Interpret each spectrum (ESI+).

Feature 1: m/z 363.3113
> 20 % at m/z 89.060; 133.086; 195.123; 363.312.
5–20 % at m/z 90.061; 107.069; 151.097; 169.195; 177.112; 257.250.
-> [M+H]+ of C20H42O5. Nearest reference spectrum 3,6,9,12-Tetraoxatetracosan-1-ol, CCCCCCCCCCCCOCCOCCOCCOCCO; the fit is partial, so an isomer is as likely. The spectrum does not place double bonds or branches. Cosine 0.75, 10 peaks. tR 349 s.
Peak assignments: 151.097: C6H15O4+; 169.195: C12H25+; 195.123: C8H19O5+; 257.250: C16H33O2+; 363.312: precursor

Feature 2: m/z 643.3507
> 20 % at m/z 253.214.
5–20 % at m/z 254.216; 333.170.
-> Ion formula C28H60NaO10S2+; adduct and structure open. tR 341 s.
Possible structures for C14H30O5S [2M+Na]+ (probability): C12-ae1s (tentative), CCCCCCCCCCCCOCCOS(=O)(=O)O (0.30); other (0.70)
Peak assignments: 253.214: C14H30NaO2+

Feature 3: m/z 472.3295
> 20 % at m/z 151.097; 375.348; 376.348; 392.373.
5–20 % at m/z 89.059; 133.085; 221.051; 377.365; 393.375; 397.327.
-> Ion formula C22H50NO7S+; adduct and structure open. Another ion of the same compound would help confirm this. tR 470 s.
Peak assignments: 89.059: C4H9O2+; 133.085: C6H13O3+; 151.097: C6H15O4+; 375.348: C22H47O4+

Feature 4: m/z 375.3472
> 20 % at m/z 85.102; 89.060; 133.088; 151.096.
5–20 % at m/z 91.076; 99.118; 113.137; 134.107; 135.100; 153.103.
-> Ion C22H47O4+, likely [M+H]+ of C22H46O4; structure open. tR 470 s.
Possible structures for C22H46O4 [M+H]+ (probability): 2-[2-(2-hexadecoxyethoxy)ethoxy]ethanol, CCCCCCCCCCCCCCCCOCCOCCOCCO (0.38); 2-(3-hexadecoxy-2-methoxypropoxy)ethanol, CCCCCCCCCCCCCCCCOCC(COCCO)OC (0.03); other (0.59)
Peak assignments: 85.102: C6H13+; 91.076: C4H11O2+; 99.118: C7H15+; 135.100: C6H15O3+; 151.096: C6H15O4+

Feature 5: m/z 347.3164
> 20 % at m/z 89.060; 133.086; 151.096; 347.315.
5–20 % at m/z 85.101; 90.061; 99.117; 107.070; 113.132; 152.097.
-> Ion formula C20H43O4+; adduct and structure open. Class: Organooxygen compounds. tR 407 s.
Peak assignments: 85.101: C6H13+; 99.117: C7H15+; 107.070: C4H11O3+; 113.132: C8H17+; 151.096: C6H15O4+; 347.315: precursor

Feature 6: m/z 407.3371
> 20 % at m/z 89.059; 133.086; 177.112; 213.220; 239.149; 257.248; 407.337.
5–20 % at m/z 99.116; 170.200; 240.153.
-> Tentative: Laureth-5 (C22H46O6, [M+H]+), CCCCCCCCCCCCOCCOCCOCCOCCOCCO, or a close isomer. Branching and double-bond position are not determined by this spectrum. tR 366 s.
Peak assignments: 99.116: C7H15+; 239.149: C10H23O6+; 407.337: precursor

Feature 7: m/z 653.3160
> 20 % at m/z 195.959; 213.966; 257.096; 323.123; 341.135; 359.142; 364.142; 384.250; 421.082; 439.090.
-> No confident match or formula. tR 307 s.

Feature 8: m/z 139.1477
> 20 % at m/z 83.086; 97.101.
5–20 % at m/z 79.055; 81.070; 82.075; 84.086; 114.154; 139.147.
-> Ion formula C10H19+; adduct and structure open. tR 307 s.
Possible structures for C10H20O [M+H-H2O]+ (probability): 2,7-dimethyloct-6-en-2-ol, CC(C)=CCCCC(C)(C)O (0.08); 1,2,4,4-tetramethylcyclohexan-1-ol, CC1CC(C)(C)CCC1(C)O (0.05); Menthol(-), CC1CCC(C(C)C)C(O)C1 (0.04); other (0.83)
Peak assignments: 81.070: C6H9+; 83.086: C6H11+; 97.101: C7H13+; 139.147: precursor

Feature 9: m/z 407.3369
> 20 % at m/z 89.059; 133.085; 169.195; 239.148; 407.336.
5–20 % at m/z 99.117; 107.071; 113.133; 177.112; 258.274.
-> C22H46O6, [M+H]+: Laureth-5 or an isomer (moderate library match). CCCCCCCCCCCCOCCOCCOCCOCCOCCO The spectrum does not place double bonds or branches. tR 368 s.
Peak assignments: 99.117: C7H15+; 113.133: C8H17+; 169.195: C12H25+; 239.148: C10H23O6+; 407.336: precursor

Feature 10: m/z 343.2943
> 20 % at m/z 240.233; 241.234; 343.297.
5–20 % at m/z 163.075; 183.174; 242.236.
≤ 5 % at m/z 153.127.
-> Ion formula C19H39N2O3+; adduct and structure open. tR 318 s.
Peak assignments: 153.127: C10H17O+; 163.075: C10H11O2+; 183.174: C12H23O+; 240.233: C15H30NO+; 343.297: precursor

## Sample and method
Organism listed for the study: Homo sapiens
Acquired on: maXis
Material: personal beauty product
Method: UPLC-Q-TOF maXis positive mode
Project: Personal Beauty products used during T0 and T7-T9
